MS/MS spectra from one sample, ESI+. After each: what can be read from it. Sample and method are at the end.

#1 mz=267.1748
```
1) 71.010 11
2) 99.046 9
3) 104.066 10
4) 105.072 12
5) 107.047 13
6) 111.078 9
7) 117.068 12
8) 119.087 17 (C9H11+)
9) 129.072 11
10) 131.085 10 (C10H11+)
11) 141.071 11 (C11H9+)
12) 142.080 17
13) 143.089 9
14) 145.102 16 (C11H13+)
15) 153.071 16 (C12H9+)
16) 154.078 26
17) 155.086 17 (C12H11+)
18) 165.071 9 (C13H9+)
19) 167.087 12 (C13H11+)
20) 168.094 56
21) 169.101 66 (C13H13+ loss of C6H10O)
22) 181.098 16
23) 182.109 19
24) 183.115 22
25) 184.120 17
26) 193.101 11 (C15H13+ loss of C4H10O)
27) 195.114 27
28) 206.109 13
29) 209.134 14 (C16H17+ loss of C3H6O)
30) 211.111 100 (C15H15O+ loss of C4H8)
31) 211.138 11
32) 212.119 32
33) 223.145 14
34) 224.157 12
35) 238.169 12
36) 267.171 13
```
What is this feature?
Best ion formula, uncertain: C19H23O+. Estimated probability 0.66. tR 2.2 min.

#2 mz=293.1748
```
1) 95.085 23 (C7H11+)
2) 97.065 39 (C6H9O+)
3) 105.068 48
4) 109.102 28 (C8H13+)
5) 119.086 30 (C9H11+)
6) 121.065 33 (C8H9O+)
7) 121.101 59 (C9H13+)
8) 123.043 43 (C7H7O2+)
9) 123.081 32 (C8H11O+)
10) 123.118 38 (C9H15+)
11) 131.085 64 (C10H11+)
12) 133.101 46 (C10H13+)
13) 143.086 29 (C11H11+)
14) 145.103 55
15) 147.083 28
16) 147.118 32 (C11H15+)
17) 155.088 33
18) 159.118 71 (C12H15+)
19) 161.134 39 (C12H17+)
20) 165.091 30 (C10H13O2+)
21) 166.088 27
22) 169.102 30
23) 171.118 100 (C13H15+)
24) 173.096 37 (C12H13O+)
25) 173.132 30 (C13H17+)
26) 185.133 46 (C14H17+)
27) 187.149 49 (C14H19+)
28) 201.163 40 (C15H21+ loss of C2H4O4)
29) 211.147 44 (C16H19+ loss of CH6O4)
30) 215.146 28
31) 216.144 32
32) 217.122 30 (C14H17O2+ loss of C3H8O2)
33) 219.176 28 (C15H23O+ loss of C2H2O3)
34) 229.159 89 (C16H21O+ loss of CH2O2 + H2O)
35) 247.170 83 (C16H23O2+ loss of CH2O2)
36) 275.161 54
```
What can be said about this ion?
Ion C17H25O4+, likely [M+H]+ of C17H24O4; structure open. Estimated probability 0.94. tR 2.3 min.
Possible structures for C17H24O4 [M+H]+ (probability): Aquilarabietic acid K, CC1(C(=O)O)CCCC2(C)C3CCC(=O)CC3C(=O)CC12: 0.37 | CC1(C(=O)O)CCCC2(C)C3CCC(=O)C(O)=C3CCC12: 0.06 | CC1(C(=O)O)CCCC2(C)C1CCC13OC1C(=O)CCC23: 0.04 | none of these: 0.53

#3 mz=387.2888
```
1) 93.069 17
2) 95.085 70 (C7H11+)
3) 105.068 31
4) 109.101 100 (C8H13+)
5) 119.085 24 (C9H11+)
6) 121.104 18
7) 123.118 20 (C9H15+)
8) 131.086 20 (C10H11+)
9) 133.101 57 (C10H13+)
10) 135.118 28 (C10H15+)
11) 144.100 17
12) 145.101 57 (C11H13+)
13) 147.117 44 (C11H15+)
14) 149.135 25
15) 156.089 18
16) 157.102 25 (C12H13+)
17) 159.117 42 (C12H15+)
18) 161.133 32 (C12H17+)
19) 165.166 32
20) 171.117 28 (C13H15+)
21) 173.132 48 (C13H17+)
22) 175.152 25
23) 183.121 20
24) 183.175 31 (C12H23O+)
25) 185.135 35
26) 197.132 24 (C15H17+)
27) 199.148 17 (C15H19+)
28) 211.147 20
29) 213.164 18 (C16H21+)
30) 223.150 21
31) 227.143 26 (C16H19O+)
32) 229.159 18 (C16H21O+)
33) 335.237 25 (C24H31O+ loss of CH8O2)
34) 353.245 58
35) 355.265 27 (C24H35O2+ loss of CH4O)
36) 371.258 23 (C24H35O3+ loss of CH4)
```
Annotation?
Ion formula C25H39O3+; adduct and structure open. Likely class: Steroids and steroid derivatives. Estimated probability 0.98. tR 2.8 min.
Possible structures (probability): COC(=O)CCC(C)C1CC(O)C2C3C(O)CC4CC(O)CCC4(C)C3CCC12C as [M+H-2H2O]+: 0.20 | methyl (3alpha)-3-hydroxy-12-oxocholan-24-oate, COC(=O)CCC(C)C1CCC2C3CCC4CC(O)CCC4(C)C3CC(=O)C12C as [M+H-H2O]+: 0.03 | none of these: 0.77

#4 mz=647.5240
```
1) 85.026 5
2) 109.103 5
3) 119.087 5
4) 121.102 8 (C9H13+)
5) 122.109 4
6) 128.067 5
7) 132.037 10
8) 159.124 5
9) 165.057 5
10) 165.093 63
11) 166.095 6
12) 185.127 5
13) 205.135 5
14) 219.139 5 (C14H19O2+)
15) 254.205 5
16) 255.216 5
17) 257.179 6
18) 261.132 5
19) 269.739 5
20) 277.287 5
21) 283.855 6
22) 287.203 6 (C19H27O2+)
23) 289.187 5
24) 291.263 6
25) 299.274 6 (C22H35+)
26) 315.182 5 (C16H27O6+)
27) 332.155 6
28) 332.221 5
29) 333.198 8
30) 333.227 5 (C17H33O6+)
31) 335.256 100 (C21H35O3+)
32) 336.259 22
33) 337.092 5
34) 428.369 7
35) 553.323 5
36) 645.374 6
```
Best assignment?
Ion formula C40H71O6+; adduct and structure open. Estimated probability 0.95. tR 5.3 min.

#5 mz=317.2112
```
1) 105.071 38 (C8H9+)
2) 107.087 55
3) 109.101 32 (C8H13+)
4) 119.086 46 (C9H11+)
5) 121.104 32
6) 131.086 65 (C10H11+)
7) 133.105 28
8) 141.072 27
9) 143.086 54 (C11H11+)
10) 145.102 100 (C11H13+)
11) 146.106 35
12) 147.082 49 (C10H11O+)
13) 147.117 60 (C11H15+)
14) 149.097 70 (C10H13O+)
15) 155.085 47 (C12H11+)
16) 159.118 28 (C12H15+)
17) 163.112 38 (C11H15O+)
18) 169.100 28 (C13H13+)
19) 170.106 29
20) 171.117 36 (C13H15+)
21) 173.133 27 (C13H17+)
22) 181.100 34
23) 183.116 32 (C14H15+)
24) 187.114 30
25) 187.145 27
26) 191.109 36
27) 195.116 31
28) 197.131 52
29) 209.130 59
30) 211.145 43
31) 212.152 29
32) 225.168 28
33) 253.193 33
34) 271.207 29 (C19H27O+ loss of CH2O2)
35) 299.199 29 (C20H27O2+ loss of H2O)
36) 317.210 69 (precursor)
```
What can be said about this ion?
Ion formula C20H29O3+; adduct and structure open. Estimated probability 1.00. tR 2.3 min.

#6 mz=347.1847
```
1) 105.070 32 (C8H9+)
2) 107.087 34 (C8H11+)
3) 117.070 34 (C9H9+)
4) 119.085 50 (C9H11+)
5) 121.102 36 (C9H13+)
6) 129.071 33 (C10H9+)
7) 133.103 25 (C10H13+)
8) 139.075 25 (C8H11O2+)
9) 143.085 47 (C11H11+)
10) 145.100 25
11) 151.076 27 (C9H11O2+)
12) 157.101 26 (C12H13+)
13) 159.081 46 (C11H11O+)
14) 159.118 32 (C12H15+)
15) 161.135 35
16) 163.075 24 (C10H11O2+)
17) 167.085 27 (C13H11+)
18) 169.101 30 (C13H13+)
19) 171.080 30 (C12H11O+)
20) 183.116 58 (C14H15+)
21) 187.110 38
22) 197.134 26 (C15H17+)
23) 199.114 28 (C14H15O+)
24) 201.092 100 (C13H13O2+)
25) 203.105 34
26) 210.142 27
27) 211.112 27 (C15H15O+)
28) 219.100 26
29) 221.131 24
30) 223.148 27 (C17H19+)
31) 227.107 48 (C15H15O2+)
32) 241.159 42 (C17H21O+)
33) 267.173 41 (C19H23O+ loss of CH4O4)
34) 283.168 44
35) 285.185 30 (C19H25O2+ loss of CH2O3)
36) 301.176 24
```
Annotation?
Ion formula C20H27O5+; adduct and structure open. Estimated probability 0.99. tR 2.3 min.
Possible structures for C20H26O5 [M+H]+ (probability): Sphaeropsidin a, C=CC1(C)C=C2C(=O)C3(O)OC(=O)C4(CCCC(C)(C)C34)C2(O)CC1: 0.06 | CC12CCC3(O)C(=CC4OC(=O)C5(C)CCCC3(C)C45)C1OC(=O)C2: 0.06 | CC12C(=O)CCC3(C)C4CCC5(C)C(O)COC5C4=CC(OC1=O)C23: 0.04 | none of these: 0.84

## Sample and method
Organism: Mus musculus
Mass spectrometer: impact
Study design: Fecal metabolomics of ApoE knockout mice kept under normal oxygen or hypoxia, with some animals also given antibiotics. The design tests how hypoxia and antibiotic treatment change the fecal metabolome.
Genotype: ApoE knockout
Material: feces
Dataset: ApoE-Knockout Mice Hypoxia Antibiotics
Accession: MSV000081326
